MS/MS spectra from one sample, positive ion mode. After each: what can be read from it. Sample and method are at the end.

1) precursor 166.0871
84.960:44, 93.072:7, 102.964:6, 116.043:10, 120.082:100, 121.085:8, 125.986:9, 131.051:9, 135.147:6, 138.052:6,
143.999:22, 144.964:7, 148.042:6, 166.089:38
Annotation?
Ion C9H12NO2+, likely [M+H]+ of C9H11NO2; structure open. Confidence 0.91. Elutes at 0.5 min.
Chance of each structure for C9H8O2 [M+NH4]+: 0.13 Cinnamic acid, O=C(O)C=Cc1ccccc1; 0.87 none of these
Peaks: 120.082 = C8H10N+ (loss of CH2O2); 131.051 = C9H7O+ (loss of H2O + NH3); 166.089 = precursor

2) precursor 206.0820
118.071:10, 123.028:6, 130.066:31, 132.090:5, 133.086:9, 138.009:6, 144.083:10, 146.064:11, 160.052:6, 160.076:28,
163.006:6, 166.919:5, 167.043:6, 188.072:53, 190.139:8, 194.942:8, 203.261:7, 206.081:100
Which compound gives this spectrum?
Ion C11H12NO3+, likely [M+H]+ of C11H11NO3; structure open. Likely class: Indoles and derivatives. Confidence 0.90. Elutes at 2.6 min.
Chance of each structure for C11H11NO3 [M+H]+: 0.33 Indolelactic acid, O=C(O)C(O)Cc1c[nH]c2ccccc12; 0.67 none of these
Peaks: 130.066 = C9H8N+ (loss of C2H4O3); 160.076 = C10H10NO+ (loss of CH2O2); 188.072 = C11H10NO2+ (loss of H2O); 206.081 = precursor

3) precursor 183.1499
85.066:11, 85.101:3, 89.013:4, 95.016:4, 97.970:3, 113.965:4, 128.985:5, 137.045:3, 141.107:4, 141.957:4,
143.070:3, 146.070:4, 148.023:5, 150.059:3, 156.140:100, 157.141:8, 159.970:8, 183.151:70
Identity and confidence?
Ion C10H19N2O+, likely [M+H]+ of C10H18N2O; structure open. Confidence 0.92. Elutes at 3.0 min.
Chance of each structure for C10H18N2O [M+H]+: 0.04 2-methyl-2-(oxolan-2-ylmethylamino)butanenitrile, CCC(C)(C#N)NCC1CCCO1; 0.03 2-(oxolan-2-ylmethylamino)pentanenitrile, CCCC(C#N)NCC1CCCO1; 0.03 CN(CC1CCCO1)C(C)(C)C#N; 0.90 none of these
Peaks: 85.066 = C5H9O+ (loss of C5H10N2); 156.140 = C9H18NO+ (loss of HCN); 183.151 = precursor

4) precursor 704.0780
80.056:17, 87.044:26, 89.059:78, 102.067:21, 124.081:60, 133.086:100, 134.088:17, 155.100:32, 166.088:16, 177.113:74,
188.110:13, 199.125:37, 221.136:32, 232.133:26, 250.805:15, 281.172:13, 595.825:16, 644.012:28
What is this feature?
C21H24F2N5O18S+ fits the precursor and fragments; [M+H]+ of C21H23F2N5O18S. Structure not assigned. Elutes at 4.4 min.
Peaks: 87.044 = C4H7O2+; 89.059 = C4H9O2+; 102.067 = C3H8N3O+; 133.086 = C6H13O3+; 188.110 = C9H15FNO2+; 644.012 = C19H16F2N3O18S+ (loss of C2H8N2)

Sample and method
Sample origin: Homo sapiens
MS platform: impact
Study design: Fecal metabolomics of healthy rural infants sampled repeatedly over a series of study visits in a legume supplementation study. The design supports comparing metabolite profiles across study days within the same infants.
Material: feces
Method: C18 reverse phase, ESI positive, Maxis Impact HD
Clinical group: healthy
Extract: ethanol-water (9:1)
Time: day 18
Dataset: Malawi Legume Study
Keywords: Stool, metabolomics
